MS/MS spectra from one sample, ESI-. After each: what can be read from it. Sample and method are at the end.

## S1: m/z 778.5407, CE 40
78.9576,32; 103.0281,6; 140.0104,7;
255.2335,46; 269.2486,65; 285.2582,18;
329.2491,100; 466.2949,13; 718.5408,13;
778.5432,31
Head-group and chain ions give phosphatidylethanolamine: PE 17:0_22:5, C44H78NO8P, [M-H]-. Chain lengths come from the fragments; sn-positions and double-bond positions are open. Observed at 9.9 min.
Peak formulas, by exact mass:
  255.2335 C16H31O2-
  269.2486 C17H33O2-
  285.2582 C21H33-
  329.2491 C22H33O2-
  778.5432 C44H77NO8P- (precursor)

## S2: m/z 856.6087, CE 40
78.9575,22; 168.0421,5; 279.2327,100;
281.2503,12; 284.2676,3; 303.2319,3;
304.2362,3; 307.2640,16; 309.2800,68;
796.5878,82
Level 3: PC 18:2_20:1 | C46H86NO8P | [M+HCOO]-. Double-bond positions are not determined. Observed at 9.9 min.
Peak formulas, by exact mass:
  168.0421 C4H11NO4P-
  279.2327 C18H31O2-
  307.2640 C20H35O2-
  309.2800 C20H37O2-

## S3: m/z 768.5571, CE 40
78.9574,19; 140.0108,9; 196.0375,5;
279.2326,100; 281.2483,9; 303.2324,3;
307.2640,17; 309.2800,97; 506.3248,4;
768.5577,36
Fragments are those of a phosphatidylethanolamine. Mass fits PE 18:2_20:1, C43H80NO8P, as [M-H]-. Observed at 10.7 min.
Peak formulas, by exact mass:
  140.0108 C2H7NO4P-
  196.0375 C5H11NO5P-
  279.2326 C18H31O2-
  281.2483 C18H33O2-
  307.2640 C20H35O2-
  309.2800 C20H37O2-
  506.3248 C25H49NO7P-
  768.5577 C43H79NO8P- (precursor)

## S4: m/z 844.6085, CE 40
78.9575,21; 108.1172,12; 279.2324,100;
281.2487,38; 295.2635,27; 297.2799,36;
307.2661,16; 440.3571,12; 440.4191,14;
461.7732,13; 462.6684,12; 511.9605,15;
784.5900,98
phosphatidylcholine; PC 37:2; C45H86NO8P; [M+HCOO]-. Only the total of carbons and double bonds is known. Observed at 10.9 min.
Peak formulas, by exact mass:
  279.2324 C18H31O2-
  281.2487 C18H33O2-
  295.2635 C19H35O2-
  297.2799 C19H37O2-

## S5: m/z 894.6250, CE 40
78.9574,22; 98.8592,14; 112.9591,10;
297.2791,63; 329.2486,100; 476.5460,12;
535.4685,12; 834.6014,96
phosphatidylcholine; PC 19:0_22:5; C49H88NO8P; [M+HCOO]-. Observed at 11.1 min.
Peak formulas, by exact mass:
  297.2791 C19H37O2-
  329.2486 C22H33O2-
  834.6014 C48H85NO8P- loss of C2H4O2

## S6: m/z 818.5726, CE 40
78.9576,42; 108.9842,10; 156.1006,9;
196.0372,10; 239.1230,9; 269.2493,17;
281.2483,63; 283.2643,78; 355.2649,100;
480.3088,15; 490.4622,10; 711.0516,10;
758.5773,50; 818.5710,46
PE 18:0_24:6, C47H82NO8P, [M-H]-; phosphatidylethanolamine by its class-specific fragments. Double-bond positions are not determined. Observed at 11.2 min.
Peak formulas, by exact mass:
  196.0372 C5H11NO5P-
  269.2493 C17H33O2-
  281.2483 C18H33O2-
  283.2643 C18H35O2-
  355.2649 C24H35O2-
  480.3088 C23H47NO7P-
  490.4622 C32H60NO2-
  818.5710 C47H81NO8P- (precursor)

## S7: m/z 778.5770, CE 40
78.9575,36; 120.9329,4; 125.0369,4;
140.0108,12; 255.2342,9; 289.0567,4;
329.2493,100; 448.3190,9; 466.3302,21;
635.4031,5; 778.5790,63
C45H81NO7P-; most likely C45H82NO7P as [M-H]-. No structure assigned. Likely class: Glycerophospholipids. Observed at 12.3 min.
Peak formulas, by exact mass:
  125.0369 C3H10O3P-
  140.0108 C2H7NO4P-
  448.3190 C23H47NO5P-
  466.3302 C23H49NO6P-
  778.5790 C45H81NO7P- (precursor)

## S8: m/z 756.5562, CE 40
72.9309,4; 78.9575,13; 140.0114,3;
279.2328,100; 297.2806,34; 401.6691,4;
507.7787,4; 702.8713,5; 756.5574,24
phosphatidylethanolamine; PE 18:2_19:0; C42H80NO8P; [M-H]-. Double-bond positions are not determined. Observed at 12.4 min.
Peak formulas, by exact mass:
  279.2328 C18H31O2-
  756.5574 C42H79NO8P- (precursor)

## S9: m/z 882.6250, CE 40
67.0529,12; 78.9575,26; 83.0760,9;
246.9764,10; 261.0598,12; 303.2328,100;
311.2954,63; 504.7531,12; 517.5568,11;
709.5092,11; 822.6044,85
[M+HCOO]- of PC 20:0_20:4, C48H88NO8P (rule-based lipid annotation). Observed at 12.5 min.
Peak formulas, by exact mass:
  303.2328 C20H31O2-
  311.2954 C20H39O2-

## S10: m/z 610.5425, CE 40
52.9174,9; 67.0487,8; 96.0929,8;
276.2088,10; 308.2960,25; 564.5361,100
Composition C37H72NO5-; not identified further. Likely class: Sphingolipids. Observed at 12.5 min.
Peak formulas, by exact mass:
  308.2960 C20H38NO-
  564.5361 C36H70NO3- loss of CH2O2

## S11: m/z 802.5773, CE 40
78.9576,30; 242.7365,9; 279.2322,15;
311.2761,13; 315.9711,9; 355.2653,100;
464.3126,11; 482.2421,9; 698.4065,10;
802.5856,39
C47H81NO7P-; most likely C47H82NO7P as [M-H]-. No structure assigned. Likely class: Glycerophospholipids. Observed at 12.8 min.
Peak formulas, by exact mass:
  279.2322 C18H31O2-

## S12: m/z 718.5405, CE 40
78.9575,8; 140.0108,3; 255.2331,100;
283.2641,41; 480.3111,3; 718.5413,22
Level 3: PE 16:0_18:0 | C39H78NO8P | [M-H]-. Observed at 12.8 min.
Peak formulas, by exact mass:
  255.2331 C16H31O2-
  283.2641 C18H35O2-
  718.5413 C39H77NO8P- (precursor)

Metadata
Species: Mus musculus
Mass spectrometer: Thermo Q Exactive Plus Orbitrap
Run details: time: 2 weeks post-surgery; material: heart; method: negative ion mode, reversed phase C18; treatment: transverse aortic constriction; genotype: Fgf21 floxed control (wild type)
Title: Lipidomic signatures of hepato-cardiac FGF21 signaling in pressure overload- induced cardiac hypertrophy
